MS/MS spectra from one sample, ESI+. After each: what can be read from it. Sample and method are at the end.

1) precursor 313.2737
313.2728 999 precursor
91.0545 794 C7H7+
57.0705 511 C4H9+
71.0860 315 C5H11+
149.0230 269
95.0858 205 C7H11+
85.1015 178 C6H13+
81.0702 164 C6H9+
69.0704 154 C5H9+
57.0342 147 C3H5O+
67.0548 127 C5H7+
83.0860 121 C6H11+
109.1013 114 C8H13+
55.0549 102 C4H7+
97.1015 77 C7H13+
257.2468 51
92.0578 48
149.0594 46
84.0809 24
123.1167 23
65.0390 20
93.0700 19
74.0605 19
135.1170 18
89.0600 18
239.2362 17
107.0850 16
79.0547 15
Result: Composition C19H37O3+; not identified further. Elutes at 186 s.

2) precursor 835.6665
184.0731 999
86.0968 671 C5H12N+
146.9816 249 C2H5NaO4P+
124.9998 210
71.0735 107
776.5923 80 C44H84NNaO6P+ (C3H9N lost)
67.0548 75 C5H7+
185.0767 73
81.0704 66 C6H9+
60.0814 61 C3H10N+
95.0858 57 C7H11+
652.6110 44
69.0705 42 C5H9+
87.1000 42
835.6708 41 precursor
651.5153 40
79.0547 38
777.5635 35
93.0701 35
71.0860 34
91.0546 33
653.5289 33
361.2727 29
98.9843 27
104.1073 26
775.5468 26
83.0859 25
778.6117 23
Result: Composition C47H93N2NaO6P+; not identified further. Likely class: Sphingolipids. Elutes at 187 s.

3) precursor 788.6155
184.0731 999 C5H15NO4P+
86.0968 281 C5H12N+
124.9998 197 C2H6O4P+
185.0766 55
60.0814 53 C3H10N+
98.9844 31
71.0735 31
104.1072 21
87.1000 15
Result: Fragments are those of a phosphatidylcholine. Mass fits PC 36:1, C44H86NO8P, as [M+H]+. Elutes at 188 s.

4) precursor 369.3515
369.3508 999 precursor
81.0703 633 C6H9+
95.0858 629 C7H11+
147.1166 573 C11H15+
109.1013 534 C8H13+
161.1323 448 C12H17+
135.1168 360 C10H15+
67.0548 297 C5H7+
105.0701 290 C8H9+
93.0703 278 C7H9+
69.0704 241 C5H9+
83.0859 241 C6H11+
107.0857 239 C8H11+
119.0856 239 C9H11+
133.1011 203 C10H13+
57.0706 196 C4H9+
121.1013 192
184.0733 185
55.0549 178 C4H7+
175.1480 155 C13H19+
97.1014 155 C7H13+
149.1321 151 C11H17+
123.1169 148 C9H15+
91.0545 146 C7H7+
71.0860 143 C5H11+
79.0547 131 C6H7+
88.0219 123
116.0529 110
Result: Composition C27H45+; not identified further. Likely class: Steroids and steroid derivatives. Elutes at 189 s.

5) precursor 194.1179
194.1173 999 precursor
135.0440 832 C8H7O2+ (C3H9N lost)
58.0658 270 C3H8N+
107.0493 215 C7H7O+ (C4H9NO lost)
81.0703 193 C6H9+
70.0657 173 C4H8N+
95.0494 157 C6H7O+ (C5H9NO lost)
67.0549 146 C5H7+
95.0859 125 C7H11+ (C4H5NO2 lost)
120.0810 119 C8H10N+ (C3H6O2 lost)
105.0704 117 C8H9+ (C3H7NO2 lost)
153.0405 117
93.0700 116 C7H9+
79.0546 111 C6H7+
91.0546 104 C7H7+
107.0857 91 C8H11+ (C3H5NO2 lost)
81.0337 90 C5H5O+
167.0701 90
57.0705 87 C4H9+
136.0475 83
72.0811 82 C4H10N+
98.0601 79 C5H8NO+ (C6H8O lost)
89.0599 78
55.0548 76 C4H7+
84.0811 75 C5H10N+
109.1013 68 C8H13+ (C3H3NO2 lost)
119.0853 64 C9H11+ (C2H5NO2 lost)
135.1169 62 C10H15+ (CHNO2 lost)
Result: Composition C11H16NO2+; not identified further. Elutes at 191 s.

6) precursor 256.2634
256.2629 999 precursor
57.0706 180 C4H9+
88.0761 166 C4H10NO+
60.0451 134 C2H6NO+
81.0703 95 C6H9+
69.0705 84 C5H9+
71.0861 78 C5H11+
102.0917 78 C5H12NO+
83.0858 72 C6H11+
55.0549 69 C4H7+
95.0858 68 C7H11+
67.0546 48 C5H7+
74.0605 48 C3H8NO+
85.1014 45 C6H13+
93.0700 43 C7H9+
238.0987 40
109.1014 39 C8H13+
97.1012 37 C7H13+
219.2105 35
107.0856 33 C8H11+
71.0495 33 C4H7O+
104.1071 32 C5H14NO+
135.1165 19 C10H15+
105.0700 18
149.1318 17
121.1012 17
239.1568 17
79.0545 17 C6H7+
Result: Composition C16H34NO+; not identified further. Elutes at 192 s.

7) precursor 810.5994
184.0731 999 C5H15NO4P+
86.0968 346 C5H12N+
124.9998 219 C2H6O4P+
146.9816 70
60.0814 55 C3H10N+
71.0735 44
185.0768 36
98.9844 31
104.1072 22
81.0704 16
627.5267 16
57.0706 15
67.0548 15
95.0858 14
87.1001 13
71.0860 13
810.5903 11
69.0704 11
Result: C46H85NO8P+; most likely C46H84NO8P as [M+H]+. No structure assigned. Likely class: Glycerophospholipids. Elutes at 193 s.

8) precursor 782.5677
184.0731 999
86.0968 489 C5H12N+
146.9816 216 C2H5NaO4P+
124.9998 215
57.0706 68 C4H9+
71.0735 65
60.0814 65 C3H10N+
599.4993 51
71.0860 47 C5H11+
95.0858 47 C7H11+
81.0703 47 C6H9+
67.0548 46 C5H7+
69.0705 37
723.4899 35
185.0765 35
55.0549 34
98.9844 33
782.5630 32 precursor
83.0860 29
85.1016 27
93.0703 21
104.1073 19
87.1001 19
600.5027 18
56.0502 16
79.0548 15
724.4966 15
109.1015 15
Result: Composition C42H82NNaO8P+; not identified further. Likely class: Glycerophospholipids. Elutes at 194 s.

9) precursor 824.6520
184.0731 999 C5H15NO4P+
86.0968 296 C5H12N+
124.9998 205 C2H6O4P+
60.0814 56 C3H10N+
185.0766 53
71.0735 35
98.9844 28
104.1072 26
146.9816 17
87.1000 14
Result: Level 3: PC O-40:4 | C48H90NO7P | [M+H]+. Elutes at 194 s.

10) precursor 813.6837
184.0731 999 C5H15NO4P+
86.0968 302 C5H12N+
124.9998 215 C2H6O4P+
60.0814 60 C3H10N+
185.0766 54
98.9845 31
71.0735 31
104.1073 24
87.1001 14
Result: Fragments are those of a sphingomyelin. Mass fits SM 42:2;O2, C47H93N2O6P, as [M+H]+. Only the total of carbons and double bonds is known. Elutes at 194 s.

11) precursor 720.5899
184.0731 999 C5H15NO4P+
86.0968 298 C5H12N+
124.9998 209 C2H6O4P+
185.0768 61
60.0814 61 C3H10N+
98.9844 31
71.0735 28
104.1073 21
87.0999 15
720.5887 11 precursor
Result: ether phosphatidylcholine; PC O-32:0; C40H82NO7P; [M+H]+. Sum composition; the individual chains are not resolved. Elutes at 194 s.

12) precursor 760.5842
184.0731 999 C5H15NO4P+
86.0968 283 C5H12N+
124.9998 193 C2H6O4P+
60.0814 55 C3H10N+
185.0766 52
98.9843 30
71.0734 28
104.1072 18
87.1000 12
Result: phosphatidylcholine; PC 34:1; C42H82NO8P; [M+H]+. Elutes at 196 s.

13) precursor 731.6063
184.0732 999 C5H15NO4P+
86.0968 275 C5H12N+
124.9998 198 C2H6O4P+
60.0814 58 C3H10N+
185.0767 41
98.9844 31
339.2887 25
71.0735 25
104.1073 22
57.0705 20
71.0861 15
591.5714 14
69.0704 13
95.0859 11
87.1001 11
81.0704 11
Result: sphingomyelin; SM 36:1;O2; C41H83N2O6P; [M+H]+. Only the total of carbons and double bonds is known. Elutes at 196 s.

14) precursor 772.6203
184.0732 999 C5H15NO4P+
86.0968 299 C5H12N+
124.9998 207 C2H6O4P+
60.0814 62 C3H10N+
185.0767 53
71.0735 37
98.9844 30
104.1073 22
87.1000 13
Result: [M+H]+ of PC O-36:2, C44H86NO7P (rule-based lipid annotation). Elutes at 197 s.

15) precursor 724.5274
184.0732 999 C5H15NO4P+
86.0968 708 C5H12N+
361.2731 449
67.0548 307 C5H7+
185.0767 291
91.0546 272 C7H7+
81.0704 267 C6H9+
146.9817 266
666.4824 264
124.9999 253 C2H6O4P+
79.0547 241 C6H7+
364.2603 213 C22H36O4+•
93.0703 182 C7H9+
95.0859 181 C7H11+
69.0704 170 C5H9+
55.0549 163 C4H7+
186.0778 151
542.4919 132
105.0701 120 C8H9+
57.0706 117 C4H9+
71.0735 116
119.0855 107 C9H11+
362.2771 106
87.1002 99
107.0856 90 C8H11+
71.0861 87 C5H11+
266.2840 85 C18H36N+
57.0342 84 C3H5O+
Result: Composition C41H75NO7P+; not identified further. Likely class: Glycerophospholipids. Elutes at 197 s.

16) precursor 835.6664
184.0732 999
86.0968 781 C5H12N+
146.9816 319 C2H5NaO4P+
124.9998 229
776.5925 212 C44H84NNaO6P+ (C3H9N lost)
71.0735 132
652.6041 104 C44H78NO2+
835.6682 102 precursor
777.5983 83
67.0548 75 C5H7+
81.0704 73 C6H9+
185.0769 68
95.0858 67 C7H11+
60.0815 60 C3H10N+
69.0704 51 C5H9+
93.0702 46 C7H9+
87.1002 46
79.0546 41 C6H7+
91.0546 41 C7H7+
651.5176 38
361.2733 36
104.1072 34
98.9844 34
71.0861 32
778.6088 30
83.0859 29
653.5948 25
97.1016 25
Result: Composition C47H93N2NaO6P+; not identified further. Likely class: Sphingolipids. Elutes at 198 s.

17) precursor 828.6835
184.0731 999 C5H15NO4P+
86.0968 314 C5H12N+
124.9998 196 C2H6O4P+
60.0814 64 C3H10N+
185.0766 57
71.0734 39
98.9844 36
104.1073 22
87.1001 19
146.9815 17
186.0777 16
Result: Lipid: PC O-40:2 (C48H94NO7P, [M+H]+). Sum composition; the individual chains are not resolved. Elutes at 200 s.

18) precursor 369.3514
369.3507 999 precursor
147.1166 546 C11H15+
81.0703 536 C6H9+
95.0858 503 C7H11+
161.1322 421 C12H17+
109.1013 421 C8H13+
135.1167 376 C10H15+
67.0548 284 C5H7+
93.0702 263 C7H9+
105.0701 253 C8H9+
107.0856 234 C8H11+
69.0704 233 C5H9+
83.0860 225 C6H11+
184.0732 214
119.0856 212 C9H11+
133.1011 199 C10H13+
121.1012 175
175.1479 166 C13H19+
57.0705 155 C4H9+
71.0860 154 C5H11+
149.1324 153 C11H17+
97.1014 149 C7H13+
91.0544 146 C7H7+
79.0547 123 C6H7+
55.0549 120 C4H7+
123.1166 116 C9H15+
264.2685 114
116.0529 109
Result: Precursor ion composition C27H45+; no structure assigned. Elutes at 200 s.

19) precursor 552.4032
57.0706 999 C4H9+
369.3358 866 C23H45O3+
411.3828 778 C26H51O3+
88.0396 769 C3H6NO2+
550.6277 592
71.0860 520 C5H11+
62.0607 474 C2H8NO+
98.9846 461 H4O4P+
95.0859 401 C7H11+
60.0450 383 C2H6NO+
106.0501 344 C3H8NO3+
155.0099 343 C3H8O5P+
81.0702 332 C6H9+
184.0735 327 C5H15NO4P+
83.0858 299 C6H11+
85.1015 294 C6H13+
69.0706 267 C5H9+
412.3863 259
55.0549 247 C4H7+
449.3028 231 C23H46O6P+
67.0547 208 C5H7+
97.1014 195 C7H13+
86.0966 186 C5H12N+
104.1071 156 C5H14NO+
57.0340 138 C3H5O+
109.1012 125 C8H13+
380.3862 74
382.3318 71 C23H44NO3+
Result: Composition C28H59NO7P+; not identified further. Likely class: Glycerophospholipids. Elutes at 202 s.

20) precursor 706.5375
184.0731 999 C5H15NO4P+
86.0968 279 C5H12N+
124.9998 210 C2H6O4P+
185.0767 109
60.0814 59 C3H10N+
71.0734 33
98.9844 31
87.1001 27
104.1071 24
186.0775 23
57.0705 14
126.0032 11
Result: Level 3: PC 30:0 | C38H76NO8P | [M+H]+. Elutes at 202 s.

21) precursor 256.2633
256.2629 999 precursor
57.0706 181 C4H9+
88.0761 134 C4H10NO+
81.0703 94 C6H9+
83.0859 85 C6H11+
69.0702 83 C5H9+
95.0860 83 C7H11+
55.0549 78 C4H7+
102.0916 73 C5H12NO+
71.0861 61 C5H11+
238.0986 50
67.0546 49
93.0702 48 C7H9+
109.1014 46 C8H13+
97.1017 40 C7H13+
74.0606 27 C3H8NO+
91.0543 26
239.1567 26
107.0858 25 C8H11+
70.0654 22
71.0494 20
121.1013 19
97.0648 19
149.1329 19
85.1015 19 C6H13+
237.2216 18
116.1068 18 C6H14NO+
104.1073 18
Result: Level 3: C16H33NO | [M+H]+ | Palmitamide or isomer | C(CCCCC)CCCCCCCCCC(N)=O Branching and double-bond position are not determined by this spectrum. Compound class: Lipids and lipid-like molecules / Fatty Acyls. Elutes at 203 s.

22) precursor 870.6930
184.0731 999 C5H15NO4P+
86.0968 370 C5H12N+
124.9998 216 C2H6O4P+
185.0764 55
71.0734 43
98.9845 43 H4O4P+
146.9815 39
813.5748 37
104.1072 28
69.0705 23
87.1001 22
81.0704 19
67.0548 18
870.6902 17 precursor
83.0860 16
71.0860 15
186.0769 14
95.0857 13
811.5529 13
Result: C50H97NO8P+; most likely C50H96NO8P as [M+H]+. No structure assigned. Likely class: Glycerophospholipids. Elutes at 203 s.

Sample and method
Mass spectrometer: Q Exactive Plus
Method: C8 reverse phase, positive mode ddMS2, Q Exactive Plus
Run type: blank
Data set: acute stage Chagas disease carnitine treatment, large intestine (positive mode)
